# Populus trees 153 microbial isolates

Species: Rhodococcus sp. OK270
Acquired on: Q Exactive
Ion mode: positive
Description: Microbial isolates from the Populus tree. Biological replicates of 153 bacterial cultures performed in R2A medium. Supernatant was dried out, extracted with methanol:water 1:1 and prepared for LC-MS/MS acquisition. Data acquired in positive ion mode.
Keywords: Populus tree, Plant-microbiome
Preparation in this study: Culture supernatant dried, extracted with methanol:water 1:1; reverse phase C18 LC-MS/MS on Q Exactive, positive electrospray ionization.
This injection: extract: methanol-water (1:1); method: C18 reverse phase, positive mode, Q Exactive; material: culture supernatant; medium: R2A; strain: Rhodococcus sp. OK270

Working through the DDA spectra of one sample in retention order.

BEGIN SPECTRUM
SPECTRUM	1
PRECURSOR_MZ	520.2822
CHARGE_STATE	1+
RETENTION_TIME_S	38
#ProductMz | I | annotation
110.0716 | 3 | 
116.0707 | 2 | 
129.1024 | 100 | 
130.1057 | 4 | 
167.0819 | 2 | 
195.1132 | 2 | 
197.1287 | 2 | 
197.1653 | 4 | C11H21N2O+
201.1235 | 2 | 
213.0873 | 3 | 
225.1603 | 2 | 
240.1346 | 6 | C11H18N3O3+
242.1867 | 32 | C12H24N3O2+
243.1344 | 9 | C11H19N2O4+
243.1901 | 2 | 
244.1658 | 3 | 
258.1453 | 2 | 
261.0909 | 19 | 
279.1022 | 3 | 
286.1403 | 8 | C12H20N3O5+
353.2197 | 3 | 
371.2295 | 19 | C17H31N4O5+
372.2334 | 2 | 
407.1964 | 14 | C16H31N4O6S+
520.2836 | 11 | C22H42N5O7S+ precursor
END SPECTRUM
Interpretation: Likely formula C22H41N5O7S ([M+H]+, ion C22H42N5O7S+). (p = 0.90)

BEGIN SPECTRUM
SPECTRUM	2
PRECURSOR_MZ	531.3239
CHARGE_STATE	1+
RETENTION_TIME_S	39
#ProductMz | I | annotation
110.0715 | 3 | C5H8N3+
112.0506 | 2 | C4H6N3O+
112.0872 | 2 | C5H10N3+
116.0708 | 3 | C5H10NO2+
129.1025 | 13 | 
130.0500 | 2 | C5H8NO3+
157.1088 | 2 | C6H13N4O+
158.0930 | 4 | C6H12N3O2+
169.0977 | 2 | C8H13N2O2+
171.1130 | 3 | C8H15N2O2+
175.1192 | 9 | C6H15N4O2+
183.1495 | 2 | C10H19N2O+
185.0922 | 2 | C8H13N2O3+
185.1651 | 3 | C10H21N2O+
187.1081 | 2 | C8H15N2O3+
201.1237 | 3 | C9H17N2O3+
213.1600 | 3 | C11H21N2O2+
216.1346 | 3 | C9H18N3O3+
226.1190 | 2 | C10H16N3O3+
227.1032 | 2 | 
229.1551 | 6 | C11H21N2O3+
242.1868 | 3 | C12H24N3O2+
243.1348 | 3 | 
244.1299 | 4 | 
245.1248 | 3 | C9H17N4O4+
272.1363 | 2 | C10H18N5O4+
316.1871 | 3 | C14H26N3O5+
320.0968 | 5 | 
357.2144 | 3 | C16H29N4O5+
383.1676 | 2 | C17H25N3O7+•
401.1780 | 2 | C15H25N6O7+
419.1893 | 3 | 
513.3145 | 5 | C22H41N8O6+
514.2621 | 3 | 
514.3004 | 5 | C22H40N7O7+
531.3254 | 100 | C22H43N8O7+ precursor
END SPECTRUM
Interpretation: Formula C22H42N8O7 ([M+H]+), rings plus double bonds: 6. No structure assigned.

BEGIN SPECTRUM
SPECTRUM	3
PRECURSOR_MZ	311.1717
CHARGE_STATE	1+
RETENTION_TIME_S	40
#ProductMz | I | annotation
110.0715 | 29 | C5H8N3+
128.1072 | 8 | C7H14NO+
156.0771 | 100 | C6H10N3O2+
157.0803 | 3 | 
180.0883 | 2 | 
215.1394 | 3 | 
249.1715 | 3 | 
293.1613 | 5 | C14H21N4O3+
311.1720 | 13 | C14H23N4O4+ precursor
END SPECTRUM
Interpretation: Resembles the [M+H]+ spectrum of a known compound (CCCCC(=O)NC(Cc1c[nH]cn1)C(=O)O, m/z 240.1343); the precursor differs by +C3H5NO. That gives C14H22N4O4 ([M+H]+). The link is tentative.

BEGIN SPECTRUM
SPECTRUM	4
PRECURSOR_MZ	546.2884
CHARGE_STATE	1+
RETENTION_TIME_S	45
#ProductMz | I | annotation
110.0716 | 2 | C5H8N3+
112.0872 | 2 | C5H10N3+
127.0869 | 1 | C6H11N2O+
129.1024 | 9 | 
140.0820 | 1 | C6H10N3O+
147.0765 | 1 | C5H11N2O3+
147.1130 | 2 | C6H15N2O2+
157.1087 | 4 | C6H13N4O+
173.1289 | 1 | C8H17N2O2+
175.1186 | 2 | C6H15N4O2+
185.1650 | 1 | C10H21N2O+
197.1287 | 1 | C10H17N2O2+
199.1082 | 2 | C9H15N2O3+
201.1236 | 3 | C9H17N2O3+
213.1601 | 2 | C11H21N2O2+
215.1395 | 4 | C10H19N2O3+
226.1191 | 1 | C10H16N3O3+
227.1027 | 2 | C10H15N2O4+
229.1185 | 1 | C10H17N2O4+
231.0980 | 1 | C9H15N2O5+
241.0820 | 1 | C10H13N2O5+
241.1299 | 3 | C10H17N4O3+
242.1862 | 1 | C12H24N3O2+
243.1343 | 1 | C11H19N2O4+
269.1246 | 3 | C11H17N4O4+
398.1670 | 2 | C16H24N5O7+
415.1944 | 5 | C16H27N6O7+
416.1777 | 6 | C16H26N5O8+
417.2463 | 2 | C17H33N6O6+
433.2050 | 21 | C16H29N6O8+
434.2075 | 3 | 
511.2511 | 1 | C22H35N6O8+
528.2822 | 2 | 
529.2613 | 13 | C22H37N6O9+
530.2656 | 2 | 
546.2888 | 100 | C22H40N7O9+ precursor
END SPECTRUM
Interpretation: Ion formula C22H40N7O9+; adduct and structure open. Class: Polypeptides. (p = 0.97)

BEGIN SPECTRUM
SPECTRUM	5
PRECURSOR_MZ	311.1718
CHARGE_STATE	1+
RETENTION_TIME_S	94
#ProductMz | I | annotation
110.0714 | 36 | C5H8N3+
152.0821 | 88 | C7H10N3O+
153.0853 | 4 | 
180.0770 | 100 | C8H10N3O2+
181.0804 | 5 | 
198.0875 | 7 | C8H12N3O3+
269.1613 | 2 | 
293.1612 | 6 | C14H21N4O3+
311.1727 | 10 | C14H23N4O4+ precursor
END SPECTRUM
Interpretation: Likely formula C14H22N4O4 ([M+H]+, ion C14H23N4O4+). (p = 0.99).
Ranked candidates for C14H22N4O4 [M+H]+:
- 0.06 CC(=O)NC(Cc1cnc[nH]1)C(=O)NC(CC(C)C)C(=O)O (in silico)
- 0.05 CCC(C)C(NC(=O)C(Cc1cnc[nH]1)NC(C)=O)C(=O)O (in silico)
- 0.89 not listed
